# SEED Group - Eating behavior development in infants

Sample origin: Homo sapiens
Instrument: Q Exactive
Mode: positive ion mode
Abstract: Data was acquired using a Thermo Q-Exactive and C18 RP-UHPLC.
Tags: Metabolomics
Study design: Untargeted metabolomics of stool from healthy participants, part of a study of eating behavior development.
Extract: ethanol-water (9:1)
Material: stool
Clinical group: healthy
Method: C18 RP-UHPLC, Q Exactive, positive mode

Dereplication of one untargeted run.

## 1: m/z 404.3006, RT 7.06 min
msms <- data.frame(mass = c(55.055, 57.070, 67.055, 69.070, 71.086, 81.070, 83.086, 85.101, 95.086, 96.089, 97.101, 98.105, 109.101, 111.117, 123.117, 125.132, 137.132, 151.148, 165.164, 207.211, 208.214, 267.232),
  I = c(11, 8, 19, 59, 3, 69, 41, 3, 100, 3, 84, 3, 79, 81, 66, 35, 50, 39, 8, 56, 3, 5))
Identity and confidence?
Ion C21H42NO6+, likely [M+NH4]+ of C21H38O6; structure open. Confidence 0.98.
Peak assignments: 267.232 = C17H31O2+; 207.211 = C15H27+; 165.164 = C12H21+; 151.148 = C11H19+; 137.132 = C10H17+; 125.132 = C9H17+; 123.117 = C9H15+; 111.117 = C8H15+; 109.101 = C8H13+; 97.101 = C7H13+; 95.086 = C7H11+; 83.086 = C6H11+; 81.070 = C6H9+; 69.070 = C5H9+; 67.055 = C5H7+; 57.070 = C4H9+; 55.055 = C4H7+

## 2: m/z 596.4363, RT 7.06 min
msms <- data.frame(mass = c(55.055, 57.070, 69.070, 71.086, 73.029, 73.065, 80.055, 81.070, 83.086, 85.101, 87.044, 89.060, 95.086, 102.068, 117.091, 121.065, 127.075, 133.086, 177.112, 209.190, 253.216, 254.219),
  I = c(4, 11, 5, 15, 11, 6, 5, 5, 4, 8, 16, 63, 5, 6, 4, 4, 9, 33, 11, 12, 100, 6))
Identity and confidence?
Ion C30H62NO10+, likely [M+NH4]+ of C30H58O10; structure open. Confidence 0.79.
Candidates for C30H58O10 [M+NH4]+, with the chance of each: CCCCCCCCCCCC=CC(=O)OCCOCCOCCOCCOCCOCCOCCOCCO (in silico), p=10%; none of these, p=90%
Peak assignments: 253.216 = C16H29O2+; 209.190 = C14H25O+; 177.112 = C8H17O4+; 127.075 = C7H11O2+; 121.065 = C8H9O+; 95.086 = C7H11+; 89.060 = C4H9O2+; 87.044 = C4H7O2+; 85.101 = C6H13+; 83.086 = C6H11+; 81.070 = C6H9+; 73.065 = C4H9O+; 73.029 = C3H5O2+; 71.086 = C5H11+; 69.070 = C5H9+; 57.070 = C4H9+; 55.055 = C4H7+

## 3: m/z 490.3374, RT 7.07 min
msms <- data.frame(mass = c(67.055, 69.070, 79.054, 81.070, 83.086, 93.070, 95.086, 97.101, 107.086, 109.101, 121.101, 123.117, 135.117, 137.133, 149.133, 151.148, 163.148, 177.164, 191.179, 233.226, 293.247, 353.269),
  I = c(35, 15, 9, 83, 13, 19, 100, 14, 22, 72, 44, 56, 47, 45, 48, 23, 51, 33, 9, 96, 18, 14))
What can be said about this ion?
Ion C25H48NO8+, likely [M+NH4]+ of C25H44O8; structure open. Class: Carboxylic acids and derivatives. Confidence 0.98.
Peak assignments: 353.269 = C21H37O4+; 293.247 = C19H33O2+; 233.226 = C17H29+; 191.179 = C14H23+; 177.164 = C13H21+; 163.148 = C12H19+; 151.148 = C11H19+; 149.133 = C11H17+; 137.133 = C10H17+; 135.117 = C10H15+; 123.117 = C9H15+; 121.101 = C9H13+; 109.101 = C8H13+; 107.086 = C8H11+; 97.101 = C7H13+; 95.086 = C7H11+; 93.070 = C7H9+; 83.086 = C6H11+; 81.070 = C6H9+; 79.054 = C6H7+; 69.070 = C5H9+; 67.055 = C5H7+
